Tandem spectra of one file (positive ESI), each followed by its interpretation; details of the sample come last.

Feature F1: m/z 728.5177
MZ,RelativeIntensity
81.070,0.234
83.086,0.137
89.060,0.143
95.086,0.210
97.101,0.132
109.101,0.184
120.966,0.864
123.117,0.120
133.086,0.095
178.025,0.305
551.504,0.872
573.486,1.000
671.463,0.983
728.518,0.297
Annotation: C38H76NNaO8P+; most likely C38H76NO8P as [M+Na]+. No structure assigned. Class: Glycerophospholipids. Elutes at 370 s.
Structure candidates for C38H76NO8P [M+Na]+, most likely first: PE-NMe(16:0/16:0), CCCCCCCCCCCCCCCC(=O)OCC(COP(=O)(O)OCCNC)OC(=O)CCCCCCCCCCCCCCC, p=0.07; CCCCCCCCCCCCCCCCC(=O)OCC(COP(=O)(O)OCCNC)OC(=O)CCCCCCCCCCCCCC (in silico), p=0.06; CCCCCCCCCCCCCCCCC(=O)OC(COC(=O)CCCCCCCCCCCCCC)COP(=O)(O)OCCNC (in silico), p=0.03; PE-NMe(18:0/14:0), CCCCCCCCCCCCCCCCCC(=O)OCC(COP(=O)(O)OCCNC)OC(=O)CCCCCCCCCCCCC, p=0.03; other, p=0.81
Peaks: 81.070 C6H9+; 83.086 C6H11+; 95.086 C7H11+; 97.101 C7H13+; 109.101 C8H13+; 123.117 C9H15+; 178.025 C3H10NNaO4P+; 671.463 C35H69NaO8P+ loss of C3H7N; 728.518 C38H76NNaO8P+ (precursor)

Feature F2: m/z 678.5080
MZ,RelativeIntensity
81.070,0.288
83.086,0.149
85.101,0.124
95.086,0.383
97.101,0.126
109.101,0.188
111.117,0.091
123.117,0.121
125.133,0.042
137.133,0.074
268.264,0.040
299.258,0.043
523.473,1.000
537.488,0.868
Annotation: [M+H]+ of PE 31:0, C36H72NO8P (rule-based lipid annotation). Elutes at 370 s.
Peaks: 81.070 C6H9+; 83.086 C6H11+; 85.101 C6H13+; 95.086 C7H11+; 97.101 C7H13+; 109.101 C8H13+; 111.117 C8H15+; 123.117 C9H15+; 125.133 C9H17+; 137.133 C10H17+; 268.264 C17H34NO+; 299.258 C18H35O3+; 523.473 C33H63O4+; 537.488 C34H65O4+

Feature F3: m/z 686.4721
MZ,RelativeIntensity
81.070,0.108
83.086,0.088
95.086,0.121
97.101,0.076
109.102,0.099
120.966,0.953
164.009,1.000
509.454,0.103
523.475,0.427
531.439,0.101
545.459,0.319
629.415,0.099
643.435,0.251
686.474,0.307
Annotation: C35H70NNaO8P+; most likely C35H70NO8P as [M+Na]+. No structure assigned. Elutes at 372 s.
Peaks: 81.070 C6H9+; 83.086 C6H11+; 95.086 C7H11+; 97.101 C7H13+; 109.102 C8H13+; 164.009 C2H8NNaO4P+; 509.454 C30H62NaO4+; 523.475 C33H63O4+; 629.415 C32H63NaO8P+ loss of C3H7N; 643.435 C33H65NaO8P+ loss of C2H5N; 686.474 C35H70NNaO8P+ (precursor)

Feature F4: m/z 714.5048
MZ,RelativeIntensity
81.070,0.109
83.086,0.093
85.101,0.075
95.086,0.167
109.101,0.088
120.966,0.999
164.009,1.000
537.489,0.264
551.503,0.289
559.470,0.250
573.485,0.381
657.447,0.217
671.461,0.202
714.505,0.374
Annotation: C37H74NNaO8P+; most likely C37H74NO8P as [M+Na]+. No structure assigned. Elutes at 372 s.
Peaks: 81.070 C6H9+; 83.086 C6H11+; 85.101 C6H13+; 95.086 C7H11+; 109.101 C8H13+; 164.009 C2H8NNaO4P+; 559.470 C34H64NaO4+; 573.485 C35H66NaO4+; 657.447 C34H67NaO8P+ loss of C3H7N; 671.461 C35H69NaO8P+ loss of C2H5N; 714.505 C37H74NNaO8P+ (precursor)

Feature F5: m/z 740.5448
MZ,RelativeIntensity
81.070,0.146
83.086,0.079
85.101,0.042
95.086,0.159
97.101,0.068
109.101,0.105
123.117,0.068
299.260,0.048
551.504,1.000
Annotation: phosphatidylglycerol (or its isomer BMP); PG 32:0; C38H75O10P; [M+NH4]+. Elutes at 372 s.
Peaks: 81.070 C6H9+; 83.086 C6H11+; 85.101 C6H13+; 95.086 C7H11+; 97.101 C7H13+; 109.101 C8H13+; 123.117 C9H15+; 299.260 C18H35O3+; 551.504 C35H67O4+

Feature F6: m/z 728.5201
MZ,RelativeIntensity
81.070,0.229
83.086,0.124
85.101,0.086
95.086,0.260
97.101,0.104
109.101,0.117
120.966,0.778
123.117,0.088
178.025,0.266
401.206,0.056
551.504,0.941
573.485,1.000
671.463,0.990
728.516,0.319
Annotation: C38H76NNaO8P+; most likely C38H76NO8P as [M+Na]+. No structure assigned. Class: Glycerophospholipids. Elutes at 373 s.
Structure candidates for C38H76NO8P [M+Na]+, most likely first: PE-NMe(16:0/16:0), CCCCCCCCCCCCCCCC(=O)OCC(COP(=O)(O)OCCNC)OC(=O)CCCCCCCCCCCCCCC, p=0.07; CCCCCCCCCCCCCCCCC(=O)OCC(COP(=O)(O)OCCNC)OC(=O)CCCCCCCCCCCCCC (in silico), p=0.06; CCCCCCCCCCCCCCCCC(=O)OC(COC(=O)CCCCCCCCCCCCCC)COP(=O)(O)OCCNC (in silico), p=0.03; PE-NMe(18:0/14:0), CCCCCCCCCCCCCCCCCC(=O)OCC(COP(=O)(O)OCCNC)OC(=O)CCCCCCCCCCCCC, p=0.03; other, p=0.81
Peaks: 81.070 C6H9+; 83.086 C6H11+; 85.101 C6H13+; 95.086 C7H11+; 97.101 C7H13+; 109.101 C8H13+; 123.117 C9H15+; 178.025 C3H10NNaO4P+; 401.206 C18H35NaO6P+; 573.485 C35H66NaO4+; 671.463 C35H69NaO8P+ loss of C3H7N; 728.516 C38H76NNaO8P+ (precursor)

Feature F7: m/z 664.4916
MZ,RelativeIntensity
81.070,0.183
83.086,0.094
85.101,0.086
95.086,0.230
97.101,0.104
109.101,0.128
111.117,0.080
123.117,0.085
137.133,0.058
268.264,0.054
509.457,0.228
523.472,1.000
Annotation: PE 30:0, C35H70NO8P, [M+H]+; phosphatidylethanolamine by its class-specific fragments. Elutes at 373 s.
Peaks: 81.070 C6H9+; 83.086 C6H11+; 85.101 C6H13+; 95.086 C7H11+; 97.101 C7H13+; 109.101 C8H13+; 111.117 C8H15+; 123.117 C9H15+; 137.133 C10H17+; 268.264 C17H34NO+; 509.457 C32H61O4+; 523.472 C33H63O4+

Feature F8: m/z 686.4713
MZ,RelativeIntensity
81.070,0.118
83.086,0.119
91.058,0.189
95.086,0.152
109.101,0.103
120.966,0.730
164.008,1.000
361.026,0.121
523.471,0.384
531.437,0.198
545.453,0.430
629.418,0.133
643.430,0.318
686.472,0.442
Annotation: C35H70NNaO8P+; most likely C35H70NO8P as [M+Na]+. No structure assigned. Elutes at 374 s.
Structure candidates for C35H70NO8P [M+Na]+, most likely first: CCCCCCCCCCCCCCC(=O)OCC(COP(=O)(O)OCCNC)OC(=O)CCCCCCCCCCCCC, p=0.09; CCCCCCCCCCCCCCC(=O)OC(COC(=O)CCCCCCCCCCCCC)COP(=O)(O)OCCNC, p=0.08; other, p=0.83
Peaks: 81.070 C6H9+; 83.086 C6H11+; 95.086 C7H11+; 109.101 C8H13+; 164.008 C2H8NNaO4P+; 531.437 C32H60NaO4+; 545.453 C33H62NaO4+; 629.418 C32H63NaO8P+ loss of C3H7N; 643.430 C33H65NaO8P+ loss of C2H5N; 686.472 C35H70NNaO8P+ (precursor)

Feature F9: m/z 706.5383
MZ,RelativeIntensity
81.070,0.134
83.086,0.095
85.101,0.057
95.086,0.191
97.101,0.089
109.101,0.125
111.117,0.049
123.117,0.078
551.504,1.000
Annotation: Composition C38H77NO8P+; not identified further. Elutes at 375 s.
Peaks: 81.070 C6H9+; 83.086 C6H11+; 85.101 C6H13+; 95.086 C7H11+; 97.101 C7H13+; 109.101 C8H13+; 111.117 C8H15+; 123.117 C9H15+; 551.504 C35H67O4+

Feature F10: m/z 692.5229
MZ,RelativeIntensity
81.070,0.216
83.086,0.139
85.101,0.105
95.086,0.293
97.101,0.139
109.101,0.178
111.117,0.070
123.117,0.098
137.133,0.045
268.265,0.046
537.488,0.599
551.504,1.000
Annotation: phosphatidylethanolamine; PE 32:0; C37H74NO8P; [M+H]+. Sum composition; the individual chains are not resolved. Elutes at 375 s.
Peaks: 81.070 C6H9+; 83.086 C6H11+; 85.101 C6H13+; 95.086 C7H11+; 97.101 C7H13+; 109.101 C8H13+; 111.117 C8H15+; 123.117 C9H15+; 137.133 C10H17+; 268.265 C17H34NO+; 537.488 C34H65O4+; 551.504 C35H67O4+

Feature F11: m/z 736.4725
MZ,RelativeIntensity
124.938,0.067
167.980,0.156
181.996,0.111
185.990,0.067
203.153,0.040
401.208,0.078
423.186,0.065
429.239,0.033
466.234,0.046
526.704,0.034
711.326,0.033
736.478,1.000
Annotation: Unknown. Elutes at 376 s.

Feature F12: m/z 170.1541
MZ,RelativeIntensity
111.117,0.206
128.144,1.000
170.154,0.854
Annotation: C10H20NO+; most likely C10H19NO as [M+H]+. No structure assigned. Elutes at 376 s.
Peaks: 111.117 C8H15+ loss of C2H5NO; 128.144 C8H18N+ loss of C2H2O; 170.154 C10H20NO+ (precursor)

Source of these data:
Sample origin: Bacillus subtilis
Mass spectrometer: Q Exactive
Data set: Bacillus-Fungus interaction IV
